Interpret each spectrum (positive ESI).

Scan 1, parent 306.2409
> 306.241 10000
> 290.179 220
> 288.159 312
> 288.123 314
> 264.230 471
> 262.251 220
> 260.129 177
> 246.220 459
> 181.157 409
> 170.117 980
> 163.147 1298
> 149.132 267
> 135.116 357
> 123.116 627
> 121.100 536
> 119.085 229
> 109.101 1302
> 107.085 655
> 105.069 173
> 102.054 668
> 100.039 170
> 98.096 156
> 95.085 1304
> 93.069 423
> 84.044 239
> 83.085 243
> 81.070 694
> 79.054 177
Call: Composition C19H32NO2+; not identified further. Elutes at 328 s.
Peak assignments: 79.054: C6H7+; 81.070: C6H9+; 83.085: C6H11+; 84.044: C4H6NO+; 93.069: C7H9+; 95.085: C7H11+; 98.096: C6H12N+; 100.039: C4H6NO2+; 102.054: C4H8NO2+; 105.069: C8H9+; 107.085: C8H11+ (C11H21NO2 lost); 109.101: C8H13+ (C11H19NO2 lost); 119.085: C9H11+ (C10H21NO2 lost); 121.100: C9H13+ (C10H19NO2 lost); 123.116: C9H15+ (C10H17NO2 lost); 135.116: C10H15+ (C9H17NO2 lost); 149.132: C11H17+ (C8H15NO2 lost); 163.147: C12H19+ (C7H13NO2 lost); 170.117: C9H16NO2+ (C10H16 lost); 181.157: C12H21O+ (C7H11NO lost); 246.220: C17H28N+ (C2H4O2 lost); 262.251: C18H32N+ (CO2 lost); 264.230: C17H30NO+ (C2H2O lost); 306.241: C19H32NO2+ precursor

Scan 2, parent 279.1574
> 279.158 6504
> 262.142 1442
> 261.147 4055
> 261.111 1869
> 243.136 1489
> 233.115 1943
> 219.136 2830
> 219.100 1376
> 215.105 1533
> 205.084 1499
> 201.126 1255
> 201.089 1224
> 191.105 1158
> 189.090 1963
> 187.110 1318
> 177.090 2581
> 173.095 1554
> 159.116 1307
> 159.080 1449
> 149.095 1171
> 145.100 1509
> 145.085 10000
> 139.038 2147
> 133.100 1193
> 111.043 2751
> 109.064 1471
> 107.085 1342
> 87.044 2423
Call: Composition C16H23O4+; not identified further. Elutes at 330 s.
Peak assignments: 87.044: C4H7O2+ (C12H16O2 lost); 107.085: C8H11+ (C8H12O4 lost); 109.064: C7H9O+ (C9H14O3 lost); 111.043: C6H7O2+ (C10H16O2 lost); 133.100: C10H13+ (C6H10O4 lost); 139.038: C7H7O3+ (C9H16O lost); 145.085: C7H13O3+ (C9H10O lost); 145.100: C11H13+ (C5H10O4 lost); 149.095: C10H13O+ (C6H10O3 lost); 159.080: C11H11O+ (C5H12O3 lost); 159.116: C12H15+ (C4H8O4 lost); 173.095: C12H13O+ (C4H10O3 lost); 177.090: C11H13O2+ (C5H10O2 lost); 187.110: C13H15O+ (C3H8O3 lost); 189.090: C12H13O2+ (C4H10O2 lost); 191.105: C12H15O2+ (C4H8O2 lost); 201.089: C13H13O2+ (C3H10O2 lost); 201.126: C14H17O+ (C2H6O3 lost); 205.084: C12H13O3+ (C4H10O lost); 215.105: C14H15O2+ (C2H8O2 lost); 219.100: C13H15O3+ (C3H8O lost); 219.136: C14H19O2+ (C2H4O2 lost); 233.115: C14H17O3+ (C2H6O lost); 243.136: C16H19O2+ (2 H2O lost); 261.147: C16H21O3+ (H2O lost); 279.158: C16H23O4+ precursor

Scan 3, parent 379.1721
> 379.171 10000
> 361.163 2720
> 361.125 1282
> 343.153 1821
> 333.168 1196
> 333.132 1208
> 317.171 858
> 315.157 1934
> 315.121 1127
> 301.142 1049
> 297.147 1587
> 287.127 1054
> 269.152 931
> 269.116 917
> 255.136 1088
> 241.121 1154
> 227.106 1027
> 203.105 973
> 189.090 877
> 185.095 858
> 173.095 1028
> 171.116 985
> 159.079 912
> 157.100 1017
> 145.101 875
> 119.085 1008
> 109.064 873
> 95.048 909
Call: C20H27O7+; most likely C20H26O7 as [M+H]+. No structure assigned. Elutes at 331 s.
Peak assignments: 95.048: C6H7O+; 109.064: C7H9O+; 119.085: C9H11+; 145.101: C11H13+; 157.100: C12H13+; 159.079: C11H11O+; 171.116: C13H15+; 173.095: C12H13O+; 185.095: C13H13O+ (C7H14O6 lost); 189.090: C12H13O2+ (C8H14O5 lost); 203.105: C13H15O2+ (C7H12O5 lost); 227.106: C15H15O2+ (C5H12O5 lost); 241.121: C16H17O2+ (C4H10O5 lost); 255.136: C17H19O2+ (C3H8O5 lost); 269.116: C17H17O3+ (C3H10O4 lost); 269.152: C18H21O2+ (C2H6O5 lost); 287.127: C17H19O4+ (C3H8O3 lost); 297.147: C19H21O3+ (CH6O4 lost); 301.142: C18H21O4+ (C2H6O3 lost); 315.121: C18H19O5+ (C2H8O2 lost); 315.157: C19H23O4+ (CH2O2 + H2O lost); 333.132: C18H21O6+ (C2H6O lost); 333.168: C19H25O5+ (CH2O2 lost); 343.153: C20H23O5+ (2 H2O lost); 361.163: C20H25O6+ (H2O lost); 379.171: C20H27O7+ precursor

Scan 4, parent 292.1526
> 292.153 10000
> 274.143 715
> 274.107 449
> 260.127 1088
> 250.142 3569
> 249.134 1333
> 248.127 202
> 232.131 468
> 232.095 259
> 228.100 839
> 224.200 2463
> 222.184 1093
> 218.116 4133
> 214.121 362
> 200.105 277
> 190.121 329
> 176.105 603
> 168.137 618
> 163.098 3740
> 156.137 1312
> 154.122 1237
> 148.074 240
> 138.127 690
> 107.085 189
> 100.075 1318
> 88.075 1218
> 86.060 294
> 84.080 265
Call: C16H22NO4+; most likely C16H21NO4 as [M+H]+. No structure assigned. Elutes at 334 s.
Peak assignments: 84.080: C5H10N+; 86.060: C4H8NO+; 88.075: C4H10NO+; 100.075: C5H10NO+ (C11H12O3 lost); 107.085: C8H11+ (C8H11NO4 lost); 138.127: C9H16N+ (C7H6O4 lost); 148.074: C9H10NO+ (C7H12O3 lost); 154.122: C9H16NO+ (C7H6O3 lost); 156.137: C9H18NO+ (C7H4O3 lost); 163.098: C10H13NO+•; 168.137: C10H18NO+ (C6H4O3 lost); 176.105: C11H14NO+ (C5H8O3 lost); 190.121: C12H16NO+ (C4H6O3 lost); 200.105: C13H14NO+ (C3H8O3 lost); 214.121: C14H16NO+ (C2H6O3 lost); 218.116: C13H16NO2+ (C3H6O2 lost); 228.100: C14H14NO2+ (C2H8O2 lost); 232.095: C13H14NO3+ (C3H8O lost); 232.131: C14H18NO2+ (C2H4O2 lost); 248.127: C14H18NO3+ (C2H4O lost); 249.134: C14H19NO3+•; 250.142: C14H20NO3+ (C2H2O lost); 260.127: C15H18NO3+ (CH4O lost); 292.153: C16H22NO4+ precursor

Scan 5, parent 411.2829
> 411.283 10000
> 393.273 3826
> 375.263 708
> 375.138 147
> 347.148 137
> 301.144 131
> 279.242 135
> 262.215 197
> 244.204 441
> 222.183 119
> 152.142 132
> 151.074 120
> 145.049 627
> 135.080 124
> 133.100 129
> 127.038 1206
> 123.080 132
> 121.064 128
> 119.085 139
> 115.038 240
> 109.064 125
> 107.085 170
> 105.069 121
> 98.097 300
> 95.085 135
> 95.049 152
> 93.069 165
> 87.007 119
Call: C22H39N2O5+; most likely C22H38N2O5 as [M+H]+. No structure assigned. Elutes at 335 s.
Peak assignments: 93.069: C7H9+; 107.085: C8H11+; 115.038: C5H7O3+; 127.038: C6H7O3+; 145.049: C6H9O4+; 244.204: C17H26N+ (C5H13NO5 lost); 262.215: C17H28NO+ (C5H11NO4 lost); 393.273: C22H37N2O4+ (H2O lost); 411.283: C22H39N2O5+ precursor

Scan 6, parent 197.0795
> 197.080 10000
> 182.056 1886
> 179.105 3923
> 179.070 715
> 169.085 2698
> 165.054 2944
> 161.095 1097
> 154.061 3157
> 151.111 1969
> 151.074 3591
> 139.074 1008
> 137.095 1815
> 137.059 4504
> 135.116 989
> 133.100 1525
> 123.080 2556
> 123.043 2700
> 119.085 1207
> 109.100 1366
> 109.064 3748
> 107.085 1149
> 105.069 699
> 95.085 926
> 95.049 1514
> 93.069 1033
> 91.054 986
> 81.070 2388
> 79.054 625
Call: Composition C10H13O4+; not identified further. Elutes at 336 s.
Peak assignments: 79.054: C6H7+ (C4H6O4 lost); 81.070: C6H9+ (C4H4O4 lost); 91.054: C7H7+ (C3H6O4 lost); 93.069: C7H9+ (C3H4O4 lost); 95.049: C6H7O+ (C4H6O3 lost); 95.085: C7H11+ (C3H2O4 lost); 105.069: C8H9+ (C2H4O4 lost); 107.085: C8H11+ (C2H2O4 lost); 109.064: C7H9O+ (C3H4O3 lost); 109.100: C8H13+ (C2O4 lost); 119.085: C9H11+ (CH2O4 lost); 123.043: C7H7O2+ (C3H6O2 lost); 123.080: C8H11O+ (C2H2O3 lost); 137.059: C8H9O2+ (C2H4O2 lost); 139.074: C8H11O2+ (C2H2O2 lost); 151.074: C9H11O2+ (CH2O2 lost); 154.061: C8H10O3+•; 165.054: C9H9O3+ (CH4O lost); 169.085: C9H13O3+ (CO lost); 179.070: C10H11O3+ (H2O lost); 182.056: C9H10O4+•; 197.080: C10H13O4+ precursor

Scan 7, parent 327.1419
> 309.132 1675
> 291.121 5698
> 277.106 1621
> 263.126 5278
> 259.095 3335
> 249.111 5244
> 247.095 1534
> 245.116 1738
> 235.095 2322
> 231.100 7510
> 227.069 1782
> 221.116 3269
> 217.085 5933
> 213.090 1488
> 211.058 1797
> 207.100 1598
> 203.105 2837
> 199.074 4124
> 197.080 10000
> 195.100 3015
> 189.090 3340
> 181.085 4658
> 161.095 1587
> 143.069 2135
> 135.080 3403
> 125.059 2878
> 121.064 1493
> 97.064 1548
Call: C16H23O7+; most likely C16H22O7 as [M+H]+. No structure assigned. Elutes at 337 s.
Ranked candidates for C16H22O7 [M+H]+: 0.13 COC1=C(OC)C(=O)C(CCC(C)(O)CCC(=O)O)=C(C)C1=O (in silico); 0.04 Boletunone A, COCC1=CCC2(C)C(O)C3C(C)COC(=O)C3OC2(O)C1=O; 0.83 something else
Peak assignments: 97.064: C6H9O+; 121.064: C8H9O+; 125.059: C7H9O2+; 135.080: C9H11O+ (C7H12O6 lost); 143.069: C7H11O3+ (C9H12O4 lost); 161.095: C11H13O+ (C5H10O6 lost); 181.085: C10H13O3+ (C6H10O4 lost); 189.090: C12H13O2+ (C4H10O5 lost); 195.100: C11H15O3+ (C5H8O4 lost); 197.080: C10H13O4+ (C6H10O3 lost); 199.074: C13H11O2+ (C3H12O5 lost); 203.105: C13H15O2+ (C3H8O5 lost); 207.100: C12H15O3+ (C4H8O4 lost); 211.058: C10H11O5+ (C6H12O2 lost); 213.090: C14H13O2+ (C2H10O5 lost); 217.085: C13H13O3+ (C3H10O4 lost); 221.116: C13H17O3+ (C3H6O4 lost); 227.069: C14H11O3+ (C2H12O4 lost); 231.100: C14H15O3+ (C2H8O4 lost); 235.095: C13H15O4+ (C3H8O3 lost); 245.116: C15H17O3+ (CH6O4 lost); 247.095: C14H15O4+ (C2H8O3 lost); 249.111: C14H17O4+ (C2H6O3 lost); 259.095: C15H15O4+ (CH8O3 lost); 263.126: C15H19O4+ (CH2O2 + H2O lost); 277.106: C15H17O5+ (CH6O2 lost); 291.121: C16H19O5+ (2 H2O lost); 309.132: C16H21O6+ (H2O lost)

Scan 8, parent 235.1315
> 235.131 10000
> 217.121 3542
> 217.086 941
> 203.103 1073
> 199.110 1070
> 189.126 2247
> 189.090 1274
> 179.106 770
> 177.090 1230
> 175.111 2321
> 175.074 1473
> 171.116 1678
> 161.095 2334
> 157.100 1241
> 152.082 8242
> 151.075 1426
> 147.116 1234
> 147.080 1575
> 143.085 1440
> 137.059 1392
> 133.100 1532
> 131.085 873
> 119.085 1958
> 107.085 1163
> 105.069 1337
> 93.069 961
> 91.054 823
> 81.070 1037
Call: C14H19O3+; most likely C14H18O3 as [M+H]+. No structure assigned. Elutes at 337 s.
Peak assignments: 81.070: C6H9+ (C8H10O3 lost); 91.054: C7H7+ (C7H12O3 lost); 93.069: C7H9+ (C7H10O3 lost); 105.069: C8H9+ (C6H10O3 lost); 107.085: C8H11+ (C6H8O3 lost); 119.085: C9H11+ (C5H8O3 lost); 131.085: C10H11+ (C4H8O3 lost); 133.100: C10H13+ (C4H6O3 lost); 137.059: C8H9O2+ (C6H10O lost); 143.085: C11H11+ (C3H8O3 lost); 147.080: C10H11O+ (C4H8O2 lost); 147.116: C11H15+ (C3H4O3 lost); 151.075: C9H11O2+ (C5H8O lost); 152.082: C9H12O2+•; 157.100: C12H13+ (C2H6O3 lost); 161.095: C11H13O+ (C3H6O2 lost); 171.116: C13H15+ (CH2O2 + H2O lost); 175.074: C11H11O2+ (C3H8O lost); 175.111: C12H15O+ (C2H4O2 lost); 177.090: C11H13O2+ (C3H6O lost); 179.106: C11H15O2+ (C3H4O lost); 189.090: C12H13O2+ (C2H6O lost); 189.126: C13H17O+ (CH2O2 lost); 199.110: C14H15O+ (2 H2O lost); 217.121: C14H17O2+ (H2O lost); 235.131: C14H19O3+ precursor

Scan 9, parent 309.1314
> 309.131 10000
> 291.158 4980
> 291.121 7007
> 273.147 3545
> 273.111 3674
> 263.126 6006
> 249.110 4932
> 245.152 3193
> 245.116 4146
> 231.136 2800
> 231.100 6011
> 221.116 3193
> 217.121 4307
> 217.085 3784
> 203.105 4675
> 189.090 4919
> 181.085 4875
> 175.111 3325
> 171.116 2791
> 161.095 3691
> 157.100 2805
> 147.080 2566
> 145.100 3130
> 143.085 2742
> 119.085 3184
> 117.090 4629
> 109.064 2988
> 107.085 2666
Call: Composition C16H21O6+; not identified further. May be an in-source fragment of scan 7. Elutes at 337 s.
Peak assignments: 107.085: C8H11+; 109.064: C7H9O+; 117.090: C6H13O2+ (C10H8O4 lost); 119.085: C9H11+ (C7H10O6 lost); 143.085: C11H11+ (C5H10O6 lost); 145.100: C11H13+ (C5H8O6 lost); 147.080: C10H11O+ (C6H10O5 lost); 157.100: C12H13+ (C4H8O6 lost); 161.095: C11H13O+ (C5H8O5 lost); 171.116: C13H15+ (C3H6O6 lost); 175.111: C12H15O+ (C4H6O5 lost); 181.085: C10H13O3+ (C6H8O3 lost); 189.090: C12H13O2+ (C4H8O4 lost); 203.105: C13H15O2+ (C3H6O4 lost); 217.085: C13H13O3+ (C3H8O3 lost); 217.121: C14H17O2+ (C2H4O4 lost); 221.116: C13H17O3+ (C3H4O3 lost); 231.100: C14H15O3+ (C2H6O3 lost); 231.136: C15H19O2+ (CH2O4 lost); 245.116: C15H17O3+ (CH2O2 + H2O lost); 249.110: C14H17O4+ (C2H4O2 lost); 263.126: C15H19O4+ (CH2O2 lost); 273.111: C16H17O4+ (2 H2O lost); 291.121: C16H19O5+ (H2O lost); 309.131: C16H21O6+ precursor

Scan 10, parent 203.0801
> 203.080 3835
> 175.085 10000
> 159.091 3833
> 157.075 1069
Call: C11H11N2O2+; most likely C11H10N2O2 as [M+H]+. No structure assigned. Elutes at 338 s.
Ranked candidates for C11H10N2O2 [M+H]+: 0.29 6,7-dimethylquinoxaline-2-carboxylic acid, Cc1cc2ncc(C(=O)O)nc2cc1C; 0.71 something else
Peak assignments: 157.075: C10H9N2+ (CH2O2 lost); 159.091: C10H11N2+ (CO2 lost); 175.085: C10H11N2O+ (CO lost); 203.080: C11H11N2O2+ precursor

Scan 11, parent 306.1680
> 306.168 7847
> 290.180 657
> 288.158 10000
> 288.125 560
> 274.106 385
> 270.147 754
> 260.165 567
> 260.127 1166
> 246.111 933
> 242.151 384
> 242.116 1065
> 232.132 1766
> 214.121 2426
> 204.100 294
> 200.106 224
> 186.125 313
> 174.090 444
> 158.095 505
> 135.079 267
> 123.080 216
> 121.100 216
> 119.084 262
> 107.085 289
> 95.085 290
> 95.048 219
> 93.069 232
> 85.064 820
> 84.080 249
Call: Composition C17H24NO4+; not identified further. Elutes at 339 s.
Ranked candidates for C17H23NO4 [M+H]+: 0.15 CCC1C2OC(=O)C(C)C2C2=CC(=O)N3CCCCC1C23O; 0.07 CCC1C2OC(=O)C(C)C2C23CCN4CCC=CC1(O2)C43O (in silico); 0.06 CC1=CC(C2CCC3C4C(CCCN23)OC(=O)C4C)OC1=O; 0.06 CCC1C2=C3N(CCCC2)C(=O)CC3(O)C2C(C)C(=O)OC12; 0.66 something else
Peak assignments: 85.064: C5H9O+; 158.095: C11H12N+ (C6H12O4 lost); 174.090: C11H12NO+ (C6H12O3 lost); 214.121: C14H16NO+ (C3H8O3 lost); 232.132: C14H18NO2+ (C3H6O2 lost); 242.116: C15H16NO2+ (C2H8O2 lost); 246.111: C14H16NO3+ (C3H8O lost); 260.127: C15H18NO3+ (C2H6O lost); 270.147: C17H20NO2+ (2 H2O lost); 288.158: C17H22NO3+ (H2O lost); 306.168: C17H24NO4+ precursor

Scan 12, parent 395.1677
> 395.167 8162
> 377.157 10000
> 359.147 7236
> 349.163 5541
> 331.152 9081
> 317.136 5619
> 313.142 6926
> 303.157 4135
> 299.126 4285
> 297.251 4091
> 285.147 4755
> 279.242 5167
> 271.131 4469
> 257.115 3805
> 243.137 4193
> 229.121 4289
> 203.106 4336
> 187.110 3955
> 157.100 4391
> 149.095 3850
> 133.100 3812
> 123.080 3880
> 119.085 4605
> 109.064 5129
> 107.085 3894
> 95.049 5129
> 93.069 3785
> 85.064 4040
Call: C20H27O8+; most likely C20H26O8 as [M+H]+. No structure assigned. Elutes at 340 s.
Peak assignments: 85.064: C5H9O+; 93.069: C7H9+; 95.049: C6H7O+; 107.085: C8H11+; 109.064: C7H9O+; 119.085: C9H11+; 123.080: C8H11O+; 133.100: C10H13+; 149.095: C10H13O+; 157.100: C12H13+; 187.110: C13H15O+; 203.106: C13H15O2+ (C7H12O6 lost); 229.121: C15H17O2+ (C5H10O6 lost); 243.137: C16H19O2+ (C4H8O6 lost); 257.115: C16H17O3+ (C4H10O5 lost); 271.131: C17H19O3+ (C3H8O5 lost); 285.147: C18H21O3+ (C2H6O5 lost); 299.126: C18H19O4+ (C2H8O4 lost); 303.157: C18H23O4+ (C2H4O4 lost); 313.142: C19H21O4+ (CH6O4 lost); 317.136: C18H21O5+ (C2H6O3 lost); 331.152: C19H23O5+ (CH2O2 + H2O lost); 349.163: C19H25O6+ (CH2O2 lost); 359.147: C20H23O6+ (2 H2O lost); 377.157: C20H25O7+ (H2O lost); 395.167: C20H27O8+ precursor

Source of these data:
Source given for the study: environmental samples
Mass spectrometer: Q Exactive
Preparation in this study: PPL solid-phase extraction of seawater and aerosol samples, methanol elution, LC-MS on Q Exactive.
Material: seawater dissolved organic matter
Time: bloom 3
Extract: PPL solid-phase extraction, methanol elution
Project: IIN - MART2018 Sea Spray Aerosol
